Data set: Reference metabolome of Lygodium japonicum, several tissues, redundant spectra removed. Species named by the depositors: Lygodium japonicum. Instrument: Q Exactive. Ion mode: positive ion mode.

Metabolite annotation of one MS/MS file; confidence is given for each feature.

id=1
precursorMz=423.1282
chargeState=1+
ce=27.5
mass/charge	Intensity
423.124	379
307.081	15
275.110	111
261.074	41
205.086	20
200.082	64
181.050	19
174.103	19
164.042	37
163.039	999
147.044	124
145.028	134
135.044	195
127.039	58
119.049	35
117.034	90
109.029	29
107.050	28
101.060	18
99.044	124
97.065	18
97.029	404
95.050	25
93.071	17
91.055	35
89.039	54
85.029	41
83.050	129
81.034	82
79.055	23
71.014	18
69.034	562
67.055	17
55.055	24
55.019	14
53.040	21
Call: Composition C20H23O10+; not identified further. Estimated probability 0.97.
Fragment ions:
69.034: C4H5O+
81.034: C5H5O+
83.050: C5H7O+
85.029: C4H5O2+
89.039: C7H5+
97.029: C5H5O2+
99.044: C5H7O2+
117.034: C8H5O+
127.039: C6H7O3+
135.044: C8H7O2+
145.028: C9H5O2+
147.044: C9H7O2+
163.039: C9H7O3+

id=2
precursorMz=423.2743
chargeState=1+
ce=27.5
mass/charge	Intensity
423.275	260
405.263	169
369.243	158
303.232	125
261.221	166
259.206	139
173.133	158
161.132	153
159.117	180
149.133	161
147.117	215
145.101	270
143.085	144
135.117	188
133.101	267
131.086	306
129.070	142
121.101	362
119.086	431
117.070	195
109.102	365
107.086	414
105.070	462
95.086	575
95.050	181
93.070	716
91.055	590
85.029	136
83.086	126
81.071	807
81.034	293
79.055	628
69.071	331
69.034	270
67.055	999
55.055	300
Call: Composition C24H39O6+; not identified further. Estimated probability 0.99.
Fragment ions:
55.055: C4H7+
67.055: C5H7+
69.034: C4H5O+
69.071: C5H9+
79.055: C6H7+
81.034: C5H5O+
81.071: C6H9+
83.086: C6H11+
85.029: C4H5O2+
91.055: C7H7+
93.070: C7H9+
95.050: C6H7O+
95.086: C7H11+
105.070: C8H9+
107.086: C8H11+
109.102: C8H13+
117.070: C9H9+
119.086: C9H11+
121.101: C9H13+
129.070: C10H9+
131.086: C10H11+
133.101: C10H13+
135.117: C10H15+
143.085: C11H11+
145.101: C11H13+
147.117: C11H15+
149.133: C11H17+
159.117: C12H15+
161.132: C12H17+
173.133: C13H17+
259.206: C18H27O+
261.221: C18H29O+
303.232: C20H31O2+
369.243: C24H33O3+ loss of 3 H2O
423.275: C24H39O6+ (precursor)

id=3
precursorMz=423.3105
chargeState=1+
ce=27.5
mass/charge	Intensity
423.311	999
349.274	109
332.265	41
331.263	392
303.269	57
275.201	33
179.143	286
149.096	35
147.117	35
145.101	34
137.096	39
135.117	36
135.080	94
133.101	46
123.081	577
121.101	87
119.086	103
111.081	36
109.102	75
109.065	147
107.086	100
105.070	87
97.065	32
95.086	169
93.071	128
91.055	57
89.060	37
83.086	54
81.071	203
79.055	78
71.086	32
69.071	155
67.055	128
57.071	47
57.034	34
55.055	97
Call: Likely formula C25H42O5 ([M+H]+, ion C25H43O5+). Estimated probability 0.82.
Candidates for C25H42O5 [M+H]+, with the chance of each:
CCCCCc1oc(C=CCCCCCCCCC(=O)OCC(O)CO)c(C)c1C (in silico): 0.16
other: 0.84
Fragment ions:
55.055: C4H7+
57.034: C3H5O+
57.071: C4H9+
67.055: C5H7+
69.071: C5H9+
71.086: C5H11+
79.055: C6H7+
81.071: C6H9+
83.086: C6H11+
91.055: C7H7+
93.071: C7H9+
95.086: C7H11+
97.065: C6H9O+
105.070: C8H9+
107.086: C8H11+
109.065: C7H9O+
109.102: C8H13+
111.081: C7H11O+
119.086: C9H11+
121.101: C9H13+
123.081: C8H11O+
133.101: C10H13+
135.080: C9H11O+
135.117: C10H15+
137.096: C9H13O+
145.101: C11H13+
147.117: C11H15+
149.096: C10H13O+
179.143: C12H19O+
275.201: C18H27O2+
303.269: C21H35O+
331.263: C22H35O2+ loss of C3H8O3
349.274: C22H37O3+ loss of C3H6O2
423.311: C25H43O5+ (precursor)

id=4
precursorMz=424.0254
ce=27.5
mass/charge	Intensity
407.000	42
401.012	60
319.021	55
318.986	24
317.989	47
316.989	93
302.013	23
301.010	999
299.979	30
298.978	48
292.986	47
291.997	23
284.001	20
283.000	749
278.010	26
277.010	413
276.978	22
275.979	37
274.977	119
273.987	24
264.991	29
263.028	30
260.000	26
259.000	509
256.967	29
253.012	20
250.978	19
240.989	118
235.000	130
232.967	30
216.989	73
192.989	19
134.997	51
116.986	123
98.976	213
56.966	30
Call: Unassigned.

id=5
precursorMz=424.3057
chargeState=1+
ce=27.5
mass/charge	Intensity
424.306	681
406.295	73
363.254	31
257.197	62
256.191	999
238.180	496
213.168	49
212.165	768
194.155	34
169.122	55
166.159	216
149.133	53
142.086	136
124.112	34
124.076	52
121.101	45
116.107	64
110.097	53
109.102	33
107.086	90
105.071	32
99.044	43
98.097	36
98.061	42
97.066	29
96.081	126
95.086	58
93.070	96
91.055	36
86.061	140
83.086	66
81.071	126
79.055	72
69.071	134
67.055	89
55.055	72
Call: Ion formula probably C24H42NO5+. Estimated probability 0.81.
Fragment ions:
55.055: C4H7+
67.055: C5H7+
69.071: C5H9+
79.055: C6H7+
81.071: C6H9+
83.086: C6H11+
86.061: C4H8NO+
93.070: C7H9+
95.086: C7H11+
96.081: C6H10N+
98.061: C5H8NO+
99.044: C5H7O2+
107.086: C8H11+
110.097: C7H12N+
116.107: C6H14NO+
121.101: C9H13+
124.076: C7H10NO+
142.086: C7H12NO2+
149.133: C11H17+
166.159: C11H20N+
169.122: C10H17O2+
212.165: C12H22NO2+
238.180: C14H24NO2+
256.191: C14H26NO3+
424.306: C24H42NO5+ (precursor)

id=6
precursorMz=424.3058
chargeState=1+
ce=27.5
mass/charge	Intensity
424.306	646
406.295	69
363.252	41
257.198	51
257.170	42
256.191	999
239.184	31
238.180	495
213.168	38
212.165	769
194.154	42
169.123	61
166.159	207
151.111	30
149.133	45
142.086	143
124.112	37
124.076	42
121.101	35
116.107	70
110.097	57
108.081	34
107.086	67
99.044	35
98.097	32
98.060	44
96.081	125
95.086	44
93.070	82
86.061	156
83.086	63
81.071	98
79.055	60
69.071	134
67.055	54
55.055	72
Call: Ion formula probably C24H42NO5+. Estimated probability 0.81.
Fragment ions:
55.055: C4H7+
67.055: C5H7+
69.071: C5H9+
79.055: C6H7+
81.071: C6H9+
83.086: C6H11+
86.061: C4H8NO+
93.070: C7H9+
95.086: C7H11+
96.081: C6H10N+
98.060: C5H8NO+
107.086: C8H11+
110.097: C7H12N+
116.107: C6H14NO+
124.076: C7H10NO+
142.086: C7H12NO2+
149.133: C11H17+
166.159: C11H20N+
169.123: C10H17O2+
194.154: C12H20NO+
212.165: C12H22NO2+
238.180: C14H24NO2+
256.191: C14H26NO3+
424.306: C24H42NO5+ (precursor)

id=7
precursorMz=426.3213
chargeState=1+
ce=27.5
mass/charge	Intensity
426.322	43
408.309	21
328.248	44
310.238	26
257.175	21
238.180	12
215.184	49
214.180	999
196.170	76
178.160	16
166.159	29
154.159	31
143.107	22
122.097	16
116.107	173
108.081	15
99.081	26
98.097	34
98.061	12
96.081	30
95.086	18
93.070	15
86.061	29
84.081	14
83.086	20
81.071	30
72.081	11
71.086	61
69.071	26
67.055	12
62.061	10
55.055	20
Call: Ion formula probably C24H44NO5+. Estimated probability 0.78.
Fragment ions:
71.086: C5H11+
116.107: C6H14NO+
196.170: C12H22NO+
214.180: C12H24NO2+
328.248: C18H34NO4+ loss of C6H10O
426.322: C24H44NO5+ (precursor)

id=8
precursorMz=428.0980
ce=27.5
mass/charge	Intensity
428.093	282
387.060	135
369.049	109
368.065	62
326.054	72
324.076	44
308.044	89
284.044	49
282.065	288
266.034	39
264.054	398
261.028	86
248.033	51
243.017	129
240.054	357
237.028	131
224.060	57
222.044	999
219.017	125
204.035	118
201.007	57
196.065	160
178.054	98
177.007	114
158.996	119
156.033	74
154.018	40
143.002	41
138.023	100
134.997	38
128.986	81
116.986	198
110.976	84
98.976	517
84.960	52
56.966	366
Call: No confident match or formula.

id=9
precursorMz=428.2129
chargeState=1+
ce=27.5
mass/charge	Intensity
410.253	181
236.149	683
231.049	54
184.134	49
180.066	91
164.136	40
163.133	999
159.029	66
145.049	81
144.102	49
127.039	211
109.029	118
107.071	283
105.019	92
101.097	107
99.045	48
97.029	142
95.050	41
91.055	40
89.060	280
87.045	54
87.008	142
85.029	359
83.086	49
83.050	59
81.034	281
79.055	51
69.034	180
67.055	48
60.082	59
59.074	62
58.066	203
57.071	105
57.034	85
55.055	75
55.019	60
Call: Composition C17H34NO11+; not identified further. Likely class: Organooxygen compounds. Estimated probability 1.00.
Fragment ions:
55.019: C3H3O+
55.055: C4H7+
57.034: C3H5O+
57.071: C4H9+
67.055: C5H7+
69.034: C4H5O+
79.055: C6H7+
81.034: C5H5O+
83.050: C5H7O+
83.086: C6H11+
85.029: C4H5O2+
87.008: C3H3O3+
87.045: C4H7O2+
89.060: C4H9O2+
91.055: C7H7+
95.050: C6H7O+
97.029: C5H5O2+
99.045: C5H7O2+
101.097: C6H13O+
105.019: C3H5O4+
107.071: C4H11O3+
109.029: C6H5O2+
127.039: C6H7O3+
145.049: C6H9O4+
159.029: C6H7O5+
163.133: C8H19O3+
180.066: C9H10NO3+
184.134: C10H18NO2+
236.149: C10H22NO5+

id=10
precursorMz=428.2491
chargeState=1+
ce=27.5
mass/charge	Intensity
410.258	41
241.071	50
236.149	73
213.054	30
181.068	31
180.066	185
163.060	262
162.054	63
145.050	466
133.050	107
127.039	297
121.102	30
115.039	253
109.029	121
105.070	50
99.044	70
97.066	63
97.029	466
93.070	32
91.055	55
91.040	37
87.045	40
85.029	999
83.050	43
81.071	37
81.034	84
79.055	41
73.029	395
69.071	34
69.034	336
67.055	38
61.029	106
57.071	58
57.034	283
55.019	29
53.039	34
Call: Likely formula C18H34O10 ([M+NH4]+, ion C18H38NO10+). Likely class: Fatty Acyls. Estimated probability 0.97.
Candidates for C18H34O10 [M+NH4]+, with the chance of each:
CCCCCCCOC1OC(COC2OCC(O)C(O)C2O)C(O)C(O)C1O (in silico): 0.20
other: 0.80
Fragment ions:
57.034: C3H5O+
57.071: C4H9+
61.029: C2H5O2+
69.034: C4H5O+
73.029: C3H5O2+
79.055: C6H7+
81.034: C5H5O+
83.050: C5H7O+
85.029: C4H5O2+
87.045: C4H7O2+
91.055: C7H7+
97.029: C5H5O2+
97.066: C6H9O+
99.044: C5H7O2+
105.070: C8H9+
109.029: C6H5O2+
115.039: C5H7O3+
127.039: C6H7O3+
133.050: C5H9O4+
145.050: C6H9O4+
163.060: C6H11O5+
180.066: C9H10NO3+
236.149: C10H22NO5+

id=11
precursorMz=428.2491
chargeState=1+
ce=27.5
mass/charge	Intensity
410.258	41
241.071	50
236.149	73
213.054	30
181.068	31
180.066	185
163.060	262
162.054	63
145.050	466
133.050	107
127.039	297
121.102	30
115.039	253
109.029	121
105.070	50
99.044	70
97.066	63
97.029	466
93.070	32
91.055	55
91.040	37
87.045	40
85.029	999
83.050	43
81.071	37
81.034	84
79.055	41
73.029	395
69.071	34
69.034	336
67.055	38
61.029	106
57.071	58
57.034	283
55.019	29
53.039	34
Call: Likely formula C18H34O10 ([M+NH4]+, ion C18H38NO10+). Likely class: Fatty Acyls. Estimated probability 0.97.
Candidates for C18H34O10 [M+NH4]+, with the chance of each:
CCCCCCCOC1OC(COC2OCC(O)C(O)C2O)C(O)C(O)C1O (in silico): 0.20
other: 0.80
Fragment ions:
57.034: C3H5O+
57.071: C4H9+
61.029: C2H5O2+
69.034: C4H5O+
73.029: C3H5O2+
79.055: C6H7+
81.034: C5H5O+
83.050: C5H7O+
85.029: C4H5O2+
87.045: C4H7O2+
91.055: C7H7+
97.029: C5H5O2+
97.066: C6H9O+
99.044: C5H7O2+
105.070: C8H9+
109.029: C6H5O2+
115.039: C5H7O3+
127.039: C6H7O3+
133.050: C5H9O4+
145.050: C6H9O4+
163.060: C6H11O5+
180.066: C9H10NO3+
236.149: C10H22NO5+

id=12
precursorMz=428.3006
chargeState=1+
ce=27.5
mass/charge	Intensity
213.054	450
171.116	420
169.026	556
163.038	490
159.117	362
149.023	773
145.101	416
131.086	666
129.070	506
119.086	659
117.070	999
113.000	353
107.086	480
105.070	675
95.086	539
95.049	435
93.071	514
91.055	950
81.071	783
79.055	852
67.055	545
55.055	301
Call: Composition C23H42NO6+; not identified further. Estimated probability 0.91.
Fragment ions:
55.055: C4H7+
67.055: C5H7+
79.055: C6H7+
81.071: C6H9+
91.055: C7H7+
93.071: C7H9+
95.049: C6H7O+
95.086: C7H11+
105.070: C8H9+
107.086: C8H11+
117.070: C9H9+
119.086: C9H11+
129.070: C10H9+
131.086: C10H11+
145.101: C11H13+
149.023: C8H5O3+
159.117: C12H15+

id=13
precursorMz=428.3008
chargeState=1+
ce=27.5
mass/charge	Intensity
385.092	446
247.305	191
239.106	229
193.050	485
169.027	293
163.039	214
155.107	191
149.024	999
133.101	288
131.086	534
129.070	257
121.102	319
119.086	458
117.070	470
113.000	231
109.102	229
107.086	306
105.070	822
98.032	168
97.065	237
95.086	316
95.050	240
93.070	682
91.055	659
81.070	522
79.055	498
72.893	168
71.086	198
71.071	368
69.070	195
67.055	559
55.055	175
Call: Composition C23H42NO6+; not identified further. Estimated probability 0.99.
Fragment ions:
55.055: C4H7+
67.055: C5H7+
69.070: C5H9+
71.086: C5H11+
79.055: C6H7+
81.070: C6H9+
91.055: C7H7+
93.070: C7H9+
95.050: C6H7O+
95.086: C7H11+
97.065: C6H9O+
105.070: C8H9+
107.086: C8H11+
109.102: C8H13+
117.070: C9H9+
119.086: C9H11+
121.102: C9H13+
129.070: C10H9+
131.086: C10H11+
133.101: C10H13+
149.024: C8H5O3+
155.107: C9H15O2+
163.039: C9H7O3+
193.050: C10H9O4+

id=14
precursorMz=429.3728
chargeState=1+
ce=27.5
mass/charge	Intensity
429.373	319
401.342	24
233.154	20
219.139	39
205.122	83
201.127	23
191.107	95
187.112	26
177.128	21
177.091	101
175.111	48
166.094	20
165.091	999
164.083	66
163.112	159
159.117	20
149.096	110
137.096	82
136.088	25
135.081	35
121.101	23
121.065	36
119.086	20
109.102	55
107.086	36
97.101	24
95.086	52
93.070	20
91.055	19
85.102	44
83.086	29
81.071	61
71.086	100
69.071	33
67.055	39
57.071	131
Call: Composition C29H49O2+; not identified further. Likely class: Prenol lipids. Estimated probability 0.99.
Candidates, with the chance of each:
Cc1c(C)c2c(c(C)c1O)C=CC(C)(CCCC(C)CCCC(C)CCCC(C)C)O2 as [M+H]+: 0.12
Tocopherylquinone, CC1=C(C)C(=O)C(CCC(C)(O)CCCC(C)CCCC(C)CCCC(C)C)=C(C)C1=O as [M+H-H2O]+: 0.09
Cc1c(C)c2c(c(C)c1O)CCC(C)(CCCC(C)CCCC(C)CCCC(C)(C)O)O2 as [M+H-H2O]+: 0.04
13-hydroxy-alpha-tocopherol, Cc1c(C)c2c(c(C)c1O)CCC(C)(CCCC(C)CCCC(C)CCCC(C)CO)O2 as [M+H-H2O]+: 0.03
other: 0.72
Fragment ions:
57.071: C4H9+
71.086: C5H11+
81.071: C6H9+
85.102: C6H13+
95.086: C7H11+
109.102: C8H13+
137.096: C9H13O+
149.096: C10H13O+
163.112: C11H15O+
165.091: C10H13O2+
175.111: C12H15O+
177.091: C11H13O2+
191.107: C12H15O2+
205.122: C13H17O2+
429.373: C29H49O2+ (precursor)

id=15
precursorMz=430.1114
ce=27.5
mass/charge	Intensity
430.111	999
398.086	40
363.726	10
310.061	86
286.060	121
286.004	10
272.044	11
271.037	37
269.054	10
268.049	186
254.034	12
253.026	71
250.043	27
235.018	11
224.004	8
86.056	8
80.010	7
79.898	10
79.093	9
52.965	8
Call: No confident match or formula.

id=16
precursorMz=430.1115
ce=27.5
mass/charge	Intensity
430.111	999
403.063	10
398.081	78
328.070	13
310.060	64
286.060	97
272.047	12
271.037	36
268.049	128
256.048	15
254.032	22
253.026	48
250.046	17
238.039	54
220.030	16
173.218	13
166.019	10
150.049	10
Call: Not annotated.

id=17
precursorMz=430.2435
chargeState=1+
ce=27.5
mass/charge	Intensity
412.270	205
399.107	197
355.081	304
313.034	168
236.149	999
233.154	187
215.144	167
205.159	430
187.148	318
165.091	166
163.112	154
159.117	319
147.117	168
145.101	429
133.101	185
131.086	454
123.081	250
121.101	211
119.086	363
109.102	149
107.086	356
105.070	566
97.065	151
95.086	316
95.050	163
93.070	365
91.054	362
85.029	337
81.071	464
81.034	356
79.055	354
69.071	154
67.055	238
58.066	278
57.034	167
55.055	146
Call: Composition C21H36NO8+; not identified further. Estimated probability 0.99.
Fragment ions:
55.055: C4H7+
57.034: C3H5O+
67.055: C5H7+
69.071: C5H9+
79.055: C6H7+
81.034: C5H5O+
81.071: C6H9+
85.029: C4H5O2+
91.054: C7H7+
93.070: C7H9+
95.050: C6H7O+
95.086: C7H11+
97.065: C6H9O+
105.070: C8H9+
107.086: C8H11+
109.102: C8H13+
119.086: C9H11+
121.101: C9H13+
123.081: C8H11O+
131.086: C10H11+
133.101: C10H13+
145.101: C11H13+
147.117: C11H15+
159.117: C12H15+
163.112: C11H15O+
165.091: C10H13O2+
187.148: C14H19+
205.159: C14H21O+
215.144: C15H19O+
233.154: C15H21O2+
236.149: C10H22NO5+

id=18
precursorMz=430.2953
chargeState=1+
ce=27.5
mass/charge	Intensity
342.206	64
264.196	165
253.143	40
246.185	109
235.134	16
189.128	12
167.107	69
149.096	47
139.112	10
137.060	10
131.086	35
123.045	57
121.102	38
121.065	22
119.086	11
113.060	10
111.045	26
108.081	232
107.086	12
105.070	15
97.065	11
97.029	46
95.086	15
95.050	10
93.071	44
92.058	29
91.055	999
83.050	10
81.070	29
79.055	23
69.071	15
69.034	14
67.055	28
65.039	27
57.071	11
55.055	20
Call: Composition C26H40NO4+; not identified further. Estimated probability 1.00.
Fragment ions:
91.055: C7H7+
93.071: C7H9+
97.029: C5H5O2+
108.081: C7H10N+
123.045: C7H7O2+
149.096: C10H13O+
167.107: C10H15O2+
246.185: C16H24NO+
253.143: C14H21O4+
264.196: C16H26NO2+
